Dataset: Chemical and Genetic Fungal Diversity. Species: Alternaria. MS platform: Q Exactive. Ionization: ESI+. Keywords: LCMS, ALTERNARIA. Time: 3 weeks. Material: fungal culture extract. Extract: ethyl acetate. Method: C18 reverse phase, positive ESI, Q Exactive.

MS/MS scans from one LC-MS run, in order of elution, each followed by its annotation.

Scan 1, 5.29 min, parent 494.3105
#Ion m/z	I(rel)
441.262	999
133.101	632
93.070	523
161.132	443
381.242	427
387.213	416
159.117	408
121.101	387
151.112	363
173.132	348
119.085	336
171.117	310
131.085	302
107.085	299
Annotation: Ion C27H44NO7+, likely [M+NH4]+ of C27H40O7; structure open.
Assigned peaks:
- 93.070 C7H9+
- 107.085 C8H11+
- 119.085 C9H11+
- 131.085 C10H11+
- 133.101 C10H13+
- 151.112 C10H15O+
- 159.117 C12H15+
- 161.132 C12H17+
- 171.117 C13H15+
- 173.132 C13H17+
- 381.242 C25H33O3+
- 441.262 C27H37O5+ loss of 2 H2O + NH3

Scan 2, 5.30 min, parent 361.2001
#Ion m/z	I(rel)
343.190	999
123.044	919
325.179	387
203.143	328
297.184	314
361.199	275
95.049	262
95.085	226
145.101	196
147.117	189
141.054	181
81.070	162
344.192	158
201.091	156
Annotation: The ion is C21H29O5+.
Assigned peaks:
- 81.070 C6H9+
- 95.049 C6H7O+
- 95.085 C7H11+
- 123.044 C7H7O2+
- 141.054 C7H9O3+
- 145.101 C11H13+
- 147.117 C11H15+
- 201.091 C13H13O2+
- 203.143 C14H19O+
- 297.184 C20H25O2+ loss of CH2O2 + H2O
- 325.179 C21H25O3+ loss of 2 H2O
- 343.190 C21H27O4+ loss of H2O
- 361.199 C21H29O5+ (precursor)

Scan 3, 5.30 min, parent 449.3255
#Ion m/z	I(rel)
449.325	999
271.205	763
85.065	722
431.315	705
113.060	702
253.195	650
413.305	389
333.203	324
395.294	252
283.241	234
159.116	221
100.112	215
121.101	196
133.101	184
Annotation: Tentative composition C27H45O5+.
Assigned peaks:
- 85.065 C5H9O+
- 113.060 C6H9O2+
- 133.101 C10H13+
- 159.116 C12H15+
- 271.205 C19H27O+
- 283.241 C21H31+
- 395.294 C27H39O2+ loss of 3 H2O
- 413.305 C27H41O3+ loss of 2 H2O
- 431.315 C27H43O4+ loss of H2O
- 449.325 C27H45O5+ (precursor)

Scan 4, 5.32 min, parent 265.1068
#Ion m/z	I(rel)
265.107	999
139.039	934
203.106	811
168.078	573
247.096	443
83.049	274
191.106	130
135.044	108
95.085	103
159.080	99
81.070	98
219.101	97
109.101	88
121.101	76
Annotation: The ion is C14H17O5+.
Assigned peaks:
- 81.070 C6H9+
- 83.049 C5H7O+
- 95.085 C7H11+
- 109.101 C8H13+
- 135.044 C8H7O2+
- 139.039 C7H7O3+
- 159.080 C11H11O+
- 168.078 C9H12O3+•
- 191.106 C12H15O2+ loss of C2H2O3
- 203.106 C13H15O2+ loss of CH2O3
- 219.101 C13H15O3+ loss of CH2O2
- 247.096 C14H15O4+ loss of H2O
- 265.107 C14H17O5+ (precursor)

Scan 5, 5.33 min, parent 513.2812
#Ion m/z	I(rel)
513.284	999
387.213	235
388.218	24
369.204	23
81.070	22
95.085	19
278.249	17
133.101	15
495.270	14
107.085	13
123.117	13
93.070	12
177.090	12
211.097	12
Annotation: Ion C28H42NaO7+, likely [M+Na]+ of C28H42O7; structure open.
Assigned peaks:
- 81.070 C6H9+
- 93.070 C7H9+
- 95.085 C7H11+
- 107.085 C8H11+
- 123.117 C9H15+
- 133.101 C10H13+
- 211.097 C11H15O4+
- 369.204 C21H30NaO4+
- 387.213 C21H32NaO5+
- 495.270 C28H40NaO6+ loss of H2O
- 513.284 C28H42NaO7+ (precursor)

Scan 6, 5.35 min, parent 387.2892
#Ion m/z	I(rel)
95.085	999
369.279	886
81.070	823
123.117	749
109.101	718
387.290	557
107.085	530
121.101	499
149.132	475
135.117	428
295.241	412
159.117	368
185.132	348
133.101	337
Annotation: The ion is C25H39O3+.
Assigned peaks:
- 81.070 C6H9+
- 95.085 C7H11+
- 107.085 C8H11+
- 109.101 C8H13+
- 123.117 C9H15+
- 133.101 C10H13+
- 135.117 C10H15+
- 149.132 C11H17+
- 159.117 C12H15+
- 185.132 C14H17+
- 295.241 C22H31+ loss of C3H8O3
- 369.279 C25H37O2+ loss of H2O
- 387.290 C25H39O3+ (precursor)

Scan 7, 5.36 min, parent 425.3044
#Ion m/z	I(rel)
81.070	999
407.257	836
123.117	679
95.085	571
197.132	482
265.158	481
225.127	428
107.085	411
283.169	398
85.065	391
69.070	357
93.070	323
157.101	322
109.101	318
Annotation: The ion is C28H41O3+. Class: Steroids and steroid derivatives.
Assigned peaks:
- 69.070 C5H9+
- 81.070 C6H9+
- 85.065 C5H9O+
- 93.070 C7H9+
- 95.085 C7H11+
- 107.085 C8H11+
- 109.101 C8H13+
- 123.117 C9H15+
- 157.101 C12H13+
- 197.132 C15H17+
- 225.127 C16H17O+
- 265.158 C19H21O+
- 283.169 C19H23O2+

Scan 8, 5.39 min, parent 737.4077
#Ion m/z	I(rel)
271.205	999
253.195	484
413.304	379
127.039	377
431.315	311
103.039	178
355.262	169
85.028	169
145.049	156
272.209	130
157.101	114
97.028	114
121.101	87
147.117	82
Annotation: The ion is C39H61O13+.
Assigned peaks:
- 85.028 C4H5O2+
- 97.028 C5H5O2+
- 103.039 C4H7O3+
- 127.039 C6H7O3+
- 145.049 C6H9O4+
- 147.117 C11H15+
- 157.101 C12H13+
- 253.195 C19H25+
- 271.205 C19H27O+
- 355.262 C24H35O2+
- 413.304 C27H41O3+
- 431.315 C27H43O4+

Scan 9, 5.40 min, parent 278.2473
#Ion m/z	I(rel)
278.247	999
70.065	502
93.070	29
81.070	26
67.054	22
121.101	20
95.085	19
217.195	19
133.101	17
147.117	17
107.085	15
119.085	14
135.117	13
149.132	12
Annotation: The ion is C18H32NO+.
Assigned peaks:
- 67.054 C5H7+
- 70.065 C4H8N+
- 81.070 C6H9+
- 93.070 C7H9+
- 278.247 C18H32NO+ (precursor)

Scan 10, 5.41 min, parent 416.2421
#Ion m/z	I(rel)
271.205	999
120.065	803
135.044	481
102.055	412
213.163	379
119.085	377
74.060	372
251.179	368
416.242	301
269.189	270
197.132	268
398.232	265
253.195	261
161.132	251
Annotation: The ion is C24H34NO5+.
Assigned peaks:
- 74.060 C3H8NO+
- 102.055 C4H8NO2+
- 119.085 C9H11+
- 120.065 C4H10NO3+
- 135.044 C8H7O2+
- 161.132 C12H17+
- 197.132 C15H17+
- 213.163 C16H21+
- 251.179 C19H23+
- 253.195 C19H25+
- 269.189 C19H25O+
- 271.205 C19H27O+
- 398.232 C24H32NO4+ loss of H2O
- 416.242 C24H34NO5+ (precursor)

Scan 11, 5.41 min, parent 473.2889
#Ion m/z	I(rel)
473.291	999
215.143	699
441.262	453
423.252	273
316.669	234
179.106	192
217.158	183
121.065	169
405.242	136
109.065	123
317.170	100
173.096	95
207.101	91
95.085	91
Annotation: The ion is C28H41O6+.
Assigned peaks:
- 95.085 C7H11+
- 109.065 C7H9O+
- 121.065 C8H9O+
- 173.096 C12H13O+
- 179.106 C11H15O2+
- 207.101 C12H15O3+
- 215.143 C15H19O+
- 217.158 C15H21O+
- 405.242 C27H33O3+ loss of CH8O3
- 423.252 C27H35O4+ loss of CH6O2
- 441.262 C27H37O5+ loss of CH4O
- 473.291 C28H41O6+ (precursor)

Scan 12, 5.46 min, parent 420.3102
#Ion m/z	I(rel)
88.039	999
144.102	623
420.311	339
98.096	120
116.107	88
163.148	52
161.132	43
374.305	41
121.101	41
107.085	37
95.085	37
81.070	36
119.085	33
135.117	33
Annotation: The ion is C25H42NO4+.
Assigned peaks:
- 88.039 C3H6NO2+
- 98.096 C6H12N+
- 116.107 C6H14NO+
- 144.102 C7H14NO2+
- 161.132 C12H17+
- 163.148 C12H19+
- 374.305 C24H40NO2+ loss of CH2O2
- 420.311 C25H42NO4+ (precursor)
